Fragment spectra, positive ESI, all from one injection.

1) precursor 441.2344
above 30% of base peak:
169.1340 [C9H17N2O+] 197.1290 [C10H17N2O2+] 227.1025 [C10H15N2O4+]
5-30%:
70.0659 [C4H8N+] 116.0707 [C5H10NO2+] 170.1370 198.1318 228.1072 230.1146 [C9H16N3O4+] 326.1707 [C15H24N3O5+]
-> C20H33N4O7+; most likely C20H32N4O7 as [M+H]+. No structure assigned. Elutes at 72 s.
Structure candidates for C20H32N4O7 [M+H]+, most likely first: CC(C)C(NC(=O)C1CCCN1)C(=O)NC(CCC(=O)O)C(=O)N1CCCC1C(=O)O (in silico), p=0.14; none of these, p=0.86

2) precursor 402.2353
above 30% of base peak:
72.0810 [C4H10N+] 86.0968 [C5H12N+] 129.1025 133.0612 [C4H9N2O3+] 171.1133 [C8H15N2O2+]
5-30%:
127.0856 143.1186 [C7H15N2O+] 155.0816 [C7H11N2O2+] 157.0970 [C7H13N2O2+] 232.1269
-> C17H32N5O6+; most likely C17H31N5O6 as [M+H]+. No structure assigned. Elutes at 75 s.
Structure candidates for C17H31N5O6 [M+H]+, most likely first: CC(C)CC(N)C(=O)NCC(=O)NC(C(=O)NC(CC(N)=O)C(=O)O)C(C)C (in silico), p=0.06; CCC(C)C(N)C(=O)NCC(=O)NC(C(=O)NC(CC(N)=O)C(=O)O)C(C)C (in silico), p=0.04; none of these, p=0.90

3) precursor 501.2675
above 30% of base peak:
143.0816 [C6H11N2O2+] 171.0763 [C7H11N2O3+] 284.1615 [C13H22N3O4+] 373.2091 [C16H29N4O6+]
5-30%:
86.0600 [C4H8NO+] 86.0972 [C5H12N+] 129.1019 203.1401 [C9H19N2O3+] 256.1676 299.1358 [C12H19N4O5+]
-> C21H37N6O8+; most likely C21H36N6O8 as [M+H]+. No structure assigned. Elutes at 77 s.
Structure candidates for C21H36N6O8 [M+H]+, most likely first: CCC(C)C(NC(=O)CNC(=O)C1CC(O)CN1C(=O)C(C)NC(=O)CN)C(=O)NC(C)C(=O)O (in silico), p=0.11; none of these, p=0.89

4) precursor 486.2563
above 30% of base peak:
115.0864 [C5H11N2O+] 198.1258 226.1190 [C10H16N3O3+]
5-30%:
70.0661 [C4H8N+] 148.0610 [C5H10NO4+] 197.1291 [C10H17N2O2+] 214.1554 [C10H20N3O2+] 339.2018 [C15H31O8+] 371.1902 486.2557 [precursor]
-> C21H36N5O8+; most likely C21H35N5O8 as [M+H]+. No structure assigned. Elutes at 77 s.

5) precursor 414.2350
above 30% of base peak:
147.0765 [C5H11N2O3+] 244.1291 [C10H18N3O4+]
5-30%:
70.0659 [C4H8N+] 86.0968 [C5H12N+] 130.0501 [C5H8NO3+] 143.1181 [C7H15N2O+] 227.1031 [C10H15N2O4+] 245.1320
below 5%:
228.1055 302.1382
-> C18H32N5O6+; most likely C18H31N5O6 as [M+H]+. No structure assigned. Elutes at 81 s.
Structure candidates for C18H31N5O6 [M+H]+, most likely first: CC(C)CC(NC(=O)CN)C(=O)N1CCCC1C(=O)NC(CCC(N)=O)C(=O)O (in silico), p=0.06; CCC(C)C(NC(=O)CN)C(=O)N1CCCC1C(=O)NC(CCC(N)=O)C(=O)O (in silico), p=0.05; none of these, p=0.89

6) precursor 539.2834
above 30% of base peak:
127.0867 [C6H11N2O+] 155.0820 [C7H11N2O2+] 215.1394 [C10H19N2O3+] 539.2838 [precursor]
5-30%:
70.0664 268.1287 272.1641 [C17H22NO2+] 325.1514 [C14H21N4O5+] 385.2093 [C17H29N4O6+] 482.2635
-> C24H39N6O8+; most likely C24H38N6O8 as [M+H]+. No structure assigned. Elutes at 91 s.
Structure candidates for C24H38N6O8 [M+H]+, most likely first: CC(C)C(NC(=O)C1CCCN1C(=O)CNC(=O)C1CC(O)CN1C(=O)C1CCCN1C(=O)CN)C(=O)O (in silico), p=0.21; none of these, p=0.79

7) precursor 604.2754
above 30% of base peak:
171.0774 [C7H11N2O3+] 242.1515 270.1449 [C12H20N3O4+] 419.1973 [C17H31N4O6S+]
5-30%:
143.0803 169.0601 186.0873 [C7H12N3O3+] 249.1266 [C10H21N2O3S+] 271.1485 420.1990
-> C24H42N7O9S+; most likely C24H41N7O9S as [M+H]+. No structure assigned. Class: Carboxylic acids and derivatives. Elutes at 97 s.
Structure candidates for C24H41N7O9S [M+H]+, most likely first: CSCCC(NC(=O)C(NC(=O)CNC(=O)C1CC(O)CN1C(=O)C(CCC(N)=O)NC(=O)CN)C(C)C)C(=O)O (in silico), p=0.19; none of these, p=0.81

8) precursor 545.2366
above 30% of base peak:
125.0705 [C6H9N2O+] 159.0925 [C10H11N2+] 203.1038 256.1438 [C13H16N6+•] 283.1070 [C14H13N5O2+•] 373.1736
5-30%:
147.0773 [C5H11N2O3+] 284.1373 [C13H20N2O5+•] 399.1682 545.2338 [precursor]
-> C25H33N6O8+; most likely C25H32N6O8 as [M+H]+. No structure assigned. Elutes at 97 s.
Structure candidates for C25H32N6O8 [M+H]+, most likely first: NC(=O)CCC(NC(=O)C(CC(=O)O)NC(=O)C(Cc1c[nH]c2ccccc12)NC(=O)C1CCCN1)C(=O)O (in silico), p=0.20; none of these, p=0.80

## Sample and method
Source: Bifidobacterium longum subsp. infantis
Instrument: impact HD
Time: 48 h
Strain: ATCC 15697
Setting: anaerobic
Medium: diluted BHI
Extract: methanol-water (1:1)
Treatment: reference chemical compound mix
Material: bacterial culture
Title: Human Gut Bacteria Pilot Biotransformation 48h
